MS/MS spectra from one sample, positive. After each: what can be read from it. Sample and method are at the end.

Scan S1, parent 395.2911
strong (>30%): 70.066 [C4H8N+] 72.081 [C4H10N+] 201.091 [C13H13O2+] 271.169 342.243 [C22H32NO2+ (loss of 2 H2O + NH3)] 359.270 [C22H35N2O2+ (loss of 2 H2O)]
medium (5-30%): 67.055 [C5H7+] 81.070 [C6H9+] 88.076 [C4H10NO+] 93.070 [C7H9+] 95.086 [C7H11+] 105.102 [C4H13N2O+] 126.022 175.076 [C11H11O2+] 211.112 [C15H15O+] 343.246 360.273 377.281 [C22H37N2O3+ (loss of H2O)]
Result: Ion C22H39N2O4+, likely [M+H]+ of C22H38N2O4; structure open. It comes off at 189 s.

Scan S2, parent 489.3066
strong (>30%): 86.097 [C5H12N+] 116.071 [C5H10NO2+] 120.081 [C8H10N+] 229.155 [C11H21N2O3+] 233.165 [C14H21N2O+] 261.160 [C15H21N2O2+]
medium (5-30%): 234.169 262.164
weak (<5%): 69.070 [C5H9+] 70.066 [C4H8N+] 85.029 [C4H5O2+] 87.100 121.084 374.245 [C21H32N3O3+]
Result: Ion C26H41N4O5+, likely [M+H]+ of C26H40N4O5; structure open. It comes off at 196 s.
Chance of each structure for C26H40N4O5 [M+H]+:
- CCC(C)C(N)C(=O)NC(Cc1ccccc1)C(=O)NC(C(=O)N1CCCC1C(=O)O)C(C)CC (in silico) (0.09)
- CCC(C)C(N)C(=O)NC(Cc1ccccc1)C(=O)NC(CC(C)C)C(=O)N1CCCC1C(=O)O (in silico) (0.03)
- CCC(C)C(NC(=O)C(Cc1ccccc1)NC(=O)C(N)CC(C)C)C(=O)N1CCCC1C(=O)O (in silico) (0.03)
- something else (0.85)

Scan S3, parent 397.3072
strong (>30%): 70.066 [C4H8N+] 72.081 [C4H10N+] 88.076 [C4H10NO+] 105.102 [C4H13N2O+] 363.301 379.296 [C22H39N2O3+ (loss of H2O)] 397.306 [C22H41N2O4+ (precursor)]
medium (5-30%): 81.070 [C6H9+] 85.029 [C4H5O2+] 87.092 [C4H11N2+] 93.070 [C7H9+] 95.086 [C7H11+] 121.101 126.092 [C7H12NO+] 361.285 [C22H37N2O2+ (loss of 2 H2O)] 362.269 [C22H36NO3+ (loss of H2O + NH3)] 380.300 381.312
Result: Ion formula C22H41N2O4+; adduct and structure open. It comes off at 203 s.

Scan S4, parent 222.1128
strong (>30%): 58.066 [C3H8N+] 119.049 [C8H7O+] 178.123 [C11H16NO+ (loss of CO2)] 222.113 [C12H16NO3+ (precursor)]
medium (5-30%): 60.081 [C3H10N+] 79.055 [C6H7+] 91.054 [C7H7+] 93.070 [C7H9+] 105.070 [C8H9+] 113.964 121.065 [C8H9O+] 135.044 [C8H7O2+ (loss of C4H9NO)] 141.959 155.975 161.133 163.039 [C9H7O3+ (loss of C3H9N)] 165.055 [C9H9O3+ (loss of C3H7N)] 200.973
Result: Ion formula C12H16NO3+; adduct and structure open. It comes off at 205 s.

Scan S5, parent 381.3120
strong (>30%): 72.081 [C4H10N+] 89.107 [C4H13N2+]
medium (5-30%): 70.065 [C4H8N+] 81.070 [C6H9+] 93.070 [C7H9+] 95.086 [C7H11+] 107.086 [C8H11+] 109.101 [C8H13+] 119.086 [C9H11+] 121.101 131.086 [C10H11+] 133.101 [C10H13+] 346.275 [C22H36NO2+ (loss of H2O + NH3)] 348.290 363.301 [C22H39N2O2+ (loss of H2O)] 364.304 365.317 381.314 [C22H41N2O3+ (precursor)]
Result: Ion formula C22H41N2O3+; adduct and structure open. It comes off at 219 s.

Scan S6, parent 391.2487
strong (>30%): 149.024 [C8H5O3+]
medium (5-30%): 57.070 [C4H9+] 67.055 [C5H7+] 71.086 [C5H11+] 81.070 [C6H9+] 91.054 [C7H7+] 93.070 [C7H9+] 95.086 [C7H11+] 99.081 [C6H11O+] 105.070 [C8H9+] 107.086 [C8H11+] 119.086 [C9H11+] 121.101 133.101 [C10H13+] 135.117 [C10H15+] 147.117 [C11H15+] 275.201 [C18H27O2+] 277.217 [C18H29O2+]
Result: Ion C23H35O5+, likely [M+H]+ of C23H34O5; structure open. It comes off at 219 s.
Chance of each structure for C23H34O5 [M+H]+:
- ALFADOLONE (aDOLONE) ACETATE, BP STANDARD, CC(=O)OCC(=O)C1CCC2C3CCC4CC(O)CCC4(C)C3C(=O)CC12C (0.16)
- something else (0.84)

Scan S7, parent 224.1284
strong (>30%): 93.070 [C7H9+] 165.055 [C9H9O3+ (loss of C3H9N)] 224.128 [C12H18NO3+ (precursor)]
medium (5-30%): 58.066 [C3H8N+] 60.081 [C3H10N+] 79.055 [C6H7+] 81.070 [C6H9+] 83.086 [C6H11+] 91.054 [C7H7+] 109.101 [C8H13+] 113.964 119.049 [C8H7O+] 121.065 [C8H9O+] 121.101 141.959 155.975 159.969 200.973
Result: Ion formula C12H18NO3+; adduct and structure open. It comes off at 227 s.

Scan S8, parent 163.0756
strong (>30%): 107.049 [C7H7O+ (loss of C3H4O)] 135.081 [C9H11O+ (loss of CO)]
medium (5-30%): 105.034 [C7H5O+ (loss of C3H6O)] 108.053 163.076 [C10H11O2+ (precursor)]
weak (<5%): 136.084
Result: Ion formula C10H11O2+; adduct and structure open. It comes off at 227 s.

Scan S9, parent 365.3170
strong (>30%): 72.081 [C4H10N+] 348.290 [C22H38NO2+ (loss of NH3)] 365.317 [C22H41N2O2+ (precursor)]
medium (5-30%): 67.055 [C5H7+] 70.066 [C4H8N+] 81.070 [C6H9+] 93.070 [C7H9+] 95.086 [C7H11+] 107.086 [C8H11+] 109.101 [C8H13+] 121.101 349.294
weak (<5%): 73.085 79.055 [C6H7+] 91.054 [C7H7+] 98.060 [C5H8NO+] 133.101 [C10H13+] 135.117 [C10H15+]
Result: Ion formula C22H41N2O2+; adduct and structure open. It comes off at 229 s.

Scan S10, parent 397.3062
strong (>30%): 70.066 [C4H8N+] 361.286 [C22H37N2O2+ (loss of 2 H2O)] 379.296 [C22H39N2O3+ (loss of H2O)]
medium (5-30%): 67.055 [C5H7+] 69.070 [C5H9+] 81.070 [C6H9+] 84.081 [C5H10N+] 86.097 [C5H12N+] 87.092 [C4H11N2+] 93.070 [C7H9+] 95.086 [C7H11+] 109.101 [C8H13+] 121.101 314.248 [C21H32NO+ (loss of CH9NO3)] 332.258 [C21H34NO2+ (loss of CH7NO2)] 362.289 379.332 397.306 [C22H41N2O4+ (precursor)]
Result: Ion C22H41N2O4+, likely [M+H]+ of C22H40N2O4; structure open. It comes off at 232 s.

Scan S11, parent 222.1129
strong (>30%): 58.066 [C3H8N+] 119.049 [C8H7O+] 141.959 178.123 [C11H16NO+ (loss of CO2)] 222.113 [C12H16NO3+ (precursor)]
medium (5-30%): 59.073 60.081 [C3H10N+] 79.054 [C6H7+] 91.054 [C7H7+] 93.070 [C7H9+] 113.964 121.065 [C8H9O+] 135.044 [C8H7O2+ (loss of C4H9NO)] 159.969 163.039 [C9H7O3+ (loss of C3H9N)] 165.055 [C9H9O3+ (loss of C3H7N)] 179.126 200.972
Result: Ion formula C12H16NO3+; adduct and structure open. It comes off at 233 s.

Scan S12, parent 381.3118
strong (>30%): 70.066 [C4H8N+] 72.081 [C4H10N+] 346.275 [C22H36NO2+ (loss of H2O + NH3)] 363.301 [C22H39N2O2+ (loss of H2O)] 381.312 [C22H41N2O3+ (precursor)]
medium (5-30%): 67.055 [C5H7+] 81.070 [C6H9+] 93.070 [C7H9+] 95.086 [C7H11+] 107.086 [C8H11+] 119.086 [C9H11+] 121.101 131.086 [C10H11+] 229.195 257.190 347.278 364.305 365.316
Result: Ion formula C22H41N2O3+; adduct and structure open. It comes off at 235 s.

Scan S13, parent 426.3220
strong (>30%): 355.264 [C24H35O2+ (loss of H9NO3)] 373.274 [C24H37O3+ (loss of 2 H2O + NH3)]
medium (5-30%): 81.070 [C6H9+] 93.070 [C7H9+] 95.086 [C7H11+] 105.070 [C8H9+] 107.086 [C8H11+] 109.101 133.101 [C10H13+] 135.117 [C10H15+] 159.117 [C12H15+] 213.164 [C16H21+] 356.267 374.278
weak (<5%): 119.086 [C9H11+] 145.102 [C11H13+] 147.117 [C11H15+] 337.253 [C24H33O+ (loss of H11NO4)]
Result: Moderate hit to cholic acid, CC(CCC(=O)O)C1CCC2C3C(O)CC4CC(O)CCC4(C)C3CC(O)C12C; C24H40O5 as [M+NH4]+. The formula is firmer than the structure. It comes off at 237 s.

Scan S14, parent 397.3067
strong (>30%): 70.066 [C4H8N+] 95.086 [C7H11+] 361.286 [C22H37N2O2+ (loss of 2 H2O)] 379.296 [C22H39N2O3+ (loss of H2O)]
medium (5-30%): 67.055 [C5H7+] 81.070 [C6H9+] 86.097 [C5H12N+] 107.086 [C8H11+] 109.101 [C8H13+] 121.101 209.115 221.081 231.212 [C17H27+] 239.092 314.248 [C21H32NO+ (loss of CH9NO3)] 332.259 [C21H34NO2+ (loss of CH7NO2)] 381.347 397.306 [C22H41N2O4+ (precursor)]
Result: Ion C22H41N2O4+, likely [M+H]+ of C22H40N2O4; structure open. It comes off at 243 s.

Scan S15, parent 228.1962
strong (>30%): 81.070 [C6H9+] 83.086 [C6H11+] 95.086 [C7H11+] 109.101 [C8H13+] 175.148 [C13H19+ (loss of 2 H2O + NH3)]
medium (5-30%): 55.055 [C4H7+] 67.055 [C5H7+] 69.070 [C5H9+] 93.070 [C7H9+] 97.101 [C7H13+] 111.081 [C7H11O+] 119.086 [C9H11+] 123.117 [C9H15+] 133.101 [C10H13+ (loss of C3H13NO2)] 147.117 [C11H15+ (loss of C2H11NO2)] 151.149 [C11H19+ (loss of C2H7NO2)] 182.097 193.159 [C13H21O+ (loss of H2O + NH3)]
Result: Ion formula C13H26NO2+; adduct and structure open. Class: Fatty Acyls. It comes off at 243 s.

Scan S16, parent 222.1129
strong (>30%): 58.066 [C3H8N+] 113.964 119.049 [C8H7O+] 178.123 [C11H16NO+ (loss of CO2)] 222.113 [C12H16NO3+ (precursor)]
medium (5-30%): 60.081 [C3H10N+] 79.054 [C6H7+] 91.054 [C7H7+] 93.070 [C7H9+] 121.065 [C8H9O+] 135.044 [C8H7O2+ (loss of C4H9NO)] 141.959 155.975 159.969 163.039 [C9H7O3+ (loss of C3H9N)] 165.055 [C9H9O3+ (loss of C3H7N)] 179.126 200.973
Result: Ion formula C12H16NO3+; adduct and structure open. It comes off at 244 s.

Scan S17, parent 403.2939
strong (>30%): 71.086 [C5H11+] 81.070 [C6H9+] 99.081 [C6H11O+] 173.117 [C9H17O3+] 227.128 277.217 [C18H29O2+] 351.254 403.294 [C22H40N2NaO3+ (precursor)]
medium (5-30%): 62.982 67.055 [C5H7+] 70.066 [C4H8N+] 95.086 [C7H11+] 107.086 [C8H11+] 109.101 [C8H13+] 125.096 [C8H13O+] 151.112 [C10H15O+] 161.133 [C12H17+] 338.306 [C21H40NO2+ (loss of CNNaO)]
Result: Ion formula C22H40N2NaO3+; adduct and structure open. This ion alone may not settle the call. It comes off at 250 s.

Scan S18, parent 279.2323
strong (>30%): 67.055 [C5H7+] 81.070 [C6H9+] 95.086 [C7H11+] 109.101 [C8H13+]
medium (5-30%): 69.070 [C5H9+] 83.086 [C6H11+] 93.070 [C7H9+] 96.089 107.086 [C8H11+] 121.101 123.117 [C9H15+] 131.086 [C10H11+] 135.117 [C10H15+] 137.133 [C10H17+] 149.024 149.133 [C11H17+] 173.133 279.232 [C18H31O2+ (precursor)]
Result: Ion formula C18H31O2+; adduct and structure open. It comes off at 250 s.

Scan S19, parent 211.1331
strong (>30%): 81.070 [C6H9+] 105.070 [C8H9+] 119.086 [C9H11+ (loss of C3H8O3)] 147.117 [C11H15+ (loss of CH2O2 + H2O)] 149.060 [C9H9O2+ (loss of C3H10O)]
medium (5-30%): 67.055 [C5H7+] 69.070 [C5H9+] 91.054 [C7H7+] 97.065 [C6H9O+] 105.034 [C7H5O+] 107.086 [C8H11+] 121.101 123.117 [C9H15+ (loss of C3H4O3)] 133.101 [C10H13+ (loss of C2H6O3)] 148.120 157.101 [C12H13+ (loss of 3 H2O)] 165.128 [C11H17O+ (loss of CH2O2)] 175.112 [C12H15O+ (loss of 2 H2O)]
Result: Ion formula C12H19O3+; adduct and structure open. It comes off at 256 s.

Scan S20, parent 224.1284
strong (>30%): 93.070 [C7H9+] 165.055 [C9H9O3+ (loss of C3H9N)] 224.128 [C12H18NO3+ (precursor)]
medium (5-30%): 58.066 [C3H8N+] 60.081 [C3H10N+] 79.055 [C6H7+] 91.054 [C7H7+] 95.086 [C7H11+] 109.101 [C8H13+] 113.071 113.964 121.065 [C8H9O+] 141.959 149.024 155.975 159.970 165.164 182.191
Result: Ion formula C12H18NO3+; adduct and structure open. It comes off at 257 s.

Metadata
Organism: Mus musculus
MS platform: Q Exactive
Study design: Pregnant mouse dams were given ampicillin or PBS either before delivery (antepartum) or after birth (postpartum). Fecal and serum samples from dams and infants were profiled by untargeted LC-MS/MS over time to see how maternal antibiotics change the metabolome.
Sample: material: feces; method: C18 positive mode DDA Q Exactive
Project: Maternal Infant Mouse Antibiotics
